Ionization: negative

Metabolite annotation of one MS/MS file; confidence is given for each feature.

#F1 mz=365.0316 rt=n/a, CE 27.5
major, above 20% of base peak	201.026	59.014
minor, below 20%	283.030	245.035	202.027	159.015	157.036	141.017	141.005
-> No annotation.

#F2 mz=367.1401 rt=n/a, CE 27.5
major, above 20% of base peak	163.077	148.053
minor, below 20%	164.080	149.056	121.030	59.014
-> Likely formula C18H24O8 ([M-H]-, ion C18H23O8-).
Assigned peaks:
148.053 C9H8O2-•
163.077 C10H11O2-

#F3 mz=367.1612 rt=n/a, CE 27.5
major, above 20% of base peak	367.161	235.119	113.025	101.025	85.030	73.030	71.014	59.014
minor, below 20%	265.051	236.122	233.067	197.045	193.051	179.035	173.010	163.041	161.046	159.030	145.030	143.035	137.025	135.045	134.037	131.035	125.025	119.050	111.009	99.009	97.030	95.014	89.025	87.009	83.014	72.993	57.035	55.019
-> The ion is C15H27O10-.
Assigned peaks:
55.019 C3H3O-
57.035 C3H5O-
59.014 C2H3O2-
71.014 C3H3O2-
72.993 C2HO3-
73.030 C3H5O2-
83.014 C4H3O2-
85.030 C4H5O2-
89.025 C3H5O3-
99.009 C4H3O3-
101.025 C4H5O3-
111.009 C5H3O3-
113.025 C5H5O3-
119.050 C8H7O-
135.045 C8H7O2-
137.025 C7H5O3-
159.030 C6H7O5-
161.046 C6H9O5-
163.041 C9H7O3-
173.010 C6H5O6-
193.051 C10H9O4-
235.119 C10H19O6-
367.161 C15H27O10- (precursor)

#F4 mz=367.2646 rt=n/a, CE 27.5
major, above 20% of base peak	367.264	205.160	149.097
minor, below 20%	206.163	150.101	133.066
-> Likely formula C25H36O2 ([M-H]-, ion C25H35O2-).
Assigned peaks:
149.097 C10H13O-
205.160 C14H21O-
367.264 C25H35O2- (precursor)
Ranked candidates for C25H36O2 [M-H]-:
CC(C)(C)CC(C)(C)c1ccc(O)c(Cc2cc(C(C)(C)C)ccc2O)c1 (in silico): 0.18
CC(C)(C)c1cc(Cc2cccc(C(C)(C)C)c2O)c(O)c(C(C)(C)C)c1: 0.04
CC(C)(C)c1ccc(O)c(Cc2cc(C(C)(C)C)cc(C(C)(C)C)c2O)c1 (in silico): 0.03
other: 0.75

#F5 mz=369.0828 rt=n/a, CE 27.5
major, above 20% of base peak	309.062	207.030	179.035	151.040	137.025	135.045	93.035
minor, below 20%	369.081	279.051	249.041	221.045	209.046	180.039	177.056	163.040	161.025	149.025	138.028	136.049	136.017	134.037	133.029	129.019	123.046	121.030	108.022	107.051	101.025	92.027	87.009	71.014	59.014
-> The ion is C16H17O10-.
Assigned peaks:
59.014 C2H3O2-
71.014 C3H3O2-
87.009 C3H3O3-
93.035 C6H5O-
123.046 C7H7O2-
135.045 C8H7O2-
137.025 C7H5O3-
151.040 C8H7O3-
161.025 C9H5O3-
163.040 C9H7O3-
177.056 C10H9O3-
179.035 C9H7O4-
207.030 C10H7O5-
209.046 C10H9O5-
249.041 C12H9O6-
279.051 C13H11O7- (C3H6O3 lost)
309.062 C14H13O8- (C2H4O2 lost)
369.081 C16H17O10- (precursor)

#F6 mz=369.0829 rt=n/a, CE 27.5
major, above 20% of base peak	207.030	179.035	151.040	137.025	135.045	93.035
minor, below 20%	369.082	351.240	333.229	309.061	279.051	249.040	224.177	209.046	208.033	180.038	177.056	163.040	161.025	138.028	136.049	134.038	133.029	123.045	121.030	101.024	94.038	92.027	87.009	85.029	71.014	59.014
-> Likely formula C16H18O10 ([M-H]-, ion C16H17O10-).
Assigned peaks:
59.014 C2H3O2-
71.014 C3H3O2-
87.009 C3H3O3-
93.035 C6H5O-
123.045 C7H7O2-
133.029 C8H5O2-
135.045 C8H7O2-
137.025 C7H5O3-
151.040 C8H7O3-
161.025 C9H5O3-
163.040 C9H7O3-
177.056 C10H9O3-
179.035 C9H7O4-
207.030 C10H7O5-
209.046 C10H9O5-
249.040 C12H9O6-
279.051 C13H11O7- (C3H6O3 lost)
309.061 C14H13O8- (C2H4O2 lost)
369.082 C16H17O10- (precursor)

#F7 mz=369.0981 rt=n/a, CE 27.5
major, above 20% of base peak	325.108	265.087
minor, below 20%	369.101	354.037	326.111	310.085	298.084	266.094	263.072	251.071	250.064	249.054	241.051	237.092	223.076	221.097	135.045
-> Likely formula C20H18O7 ([M-H]-, ion C20H17O7-).
Assigned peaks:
135.045 C8H7O2-
221.097 C16H13O-
237.092 C16H13O2-
251.071 C16H11O3-
263.072 C17H11O3-
265.087 C17H13O3-
310.085 C18H14O5-•
325.108 C19H17O5- (CO2 lost)
369.101 C20H17O7- (precursor)

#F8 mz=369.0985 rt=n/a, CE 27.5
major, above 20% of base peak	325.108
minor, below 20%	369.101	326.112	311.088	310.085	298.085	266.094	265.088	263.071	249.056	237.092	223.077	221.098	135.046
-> Likely formula C20H18O7 ([M-H]-, ion C20H17O7-).
Assigned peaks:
135.046 C8H7O2-
221.098 C16H13O-
237.092 C16H13O2-
265.088 C17H13O3-
325.108 C19H17O5- (CO2 lost)
369.101 C20H17O7- (precursor)

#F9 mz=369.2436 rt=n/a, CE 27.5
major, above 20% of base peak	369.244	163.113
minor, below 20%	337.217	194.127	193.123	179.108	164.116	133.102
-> Likely formula C24H34O3 ([M-H]-, ion C24H33O3-).
Assigned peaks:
163.113 C11H15O-
179.108 C11H15O2-
193.123 C12H17O2-
337.217 C23H29O2- (CH4O lost)
369.244 C24H33O3- (precursor)

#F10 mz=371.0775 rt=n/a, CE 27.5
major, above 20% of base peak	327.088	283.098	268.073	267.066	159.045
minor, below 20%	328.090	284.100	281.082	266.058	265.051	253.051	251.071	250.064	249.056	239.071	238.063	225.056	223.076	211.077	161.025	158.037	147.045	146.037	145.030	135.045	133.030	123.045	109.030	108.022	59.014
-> Likely formula C19H16O8 ([M-H]-, ion C19H15O8-).
Assigned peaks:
59.014 C2H3O2-
109.030 C6H5O2-
123.045 C7H7O2-
135.045 C8H7O2-
146.037 C9H6O2-•
159.045 C10H7O2-
239.071 C15H11O3-
250.064 C16H10O3-•
251.071 C16H11O3-
253.051 C15H9O4-
265.051 C16H9O4-
267.066 C16H11O4-
283.098 C17H15O4- (C2O4 lost)
327.088 C18H15O6- (CO2 lost)

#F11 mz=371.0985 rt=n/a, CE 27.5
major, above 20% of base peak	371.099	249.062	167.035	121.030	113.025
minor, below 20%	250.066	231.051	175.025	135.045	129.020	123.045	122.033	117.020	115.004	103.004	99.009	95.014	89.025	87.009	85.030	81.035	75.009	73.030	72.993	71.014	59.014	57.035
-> [M-H]- of 6-(3-benzoyloxy-2-hydroxypropoxy)-3,4,5-trihydroxyoxane-2-carboxylic acid (C16H20O10); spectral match. O=C(OCC(O)COC1OC(C(=O)O)C(O)C(O)C1O)c1ccccc1 No standard was run, so an isomer is possible.
Assigned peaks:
57.035 C3H5O-
59.014 C2H3O2-
71.014 C3H3O2-
72.993 C2HO3-
73.030 C3H5O2-
75.009 C2H3O3-
81.035 C5H5O-
85.030 C4H5O2-
87.009 C3H3O3-
89.025 C3H5O3-
95.014 C5H3O2-
99.009 C4H3O3-
103.004 C3H3O4-
113.025 C5H5O3-
115.004 C4H3O4-
117.020 C4H5O4-
121.030 C7H5O2-
129.020 C5H5O4-
175.025 C6H7O6-
231.051 C9H11O7-
249.062 C9H13O8-
371.099 C16H19O10- (precursor)

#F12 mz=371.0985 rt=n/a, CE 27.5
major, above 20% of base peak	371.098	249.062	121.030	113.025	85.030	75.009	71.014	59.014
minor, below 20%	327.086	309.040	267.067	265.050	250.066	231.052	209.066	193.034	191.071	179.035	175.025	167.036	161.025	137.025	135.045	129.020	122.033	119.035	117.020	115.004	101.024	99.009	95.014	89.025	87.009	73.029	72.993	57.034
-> Formula C16H20O10, ion [M-H]-. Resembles 6-(3-benzoyloxy-2-hydroxypropoxy)-3,4,5-trihydroxyoxane-2-carboxylic acid (O=C(OCC(O)COC1OC(C(=O)O)C(O)C(O)C1O)c1ccccc1) but not peak for peak; possibly an isomer.
Assigned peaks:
57.034 C3H5O-
59.014 C2H3O2-
71.014 C3H3O2-
72.993 C2HO3-
73.029 C3H5O2-
75.009 C2H3O3-
85.030 C4H5O2-
87.009 C3H3O3-
89.025 C3H5O3-
95.014 C5H3O2-
99.009 C4H3O3-
113.025 C5H5O3-
115.004 C4H3O4-
117.020 C4H5O4-
121.030 C7H5O2-
129.020 C5H5O4-
175.025 C6H7O6-
231.052 C9H11O7-
249.062 C9H13O8-
371.098 C16H19O10- (precursor)
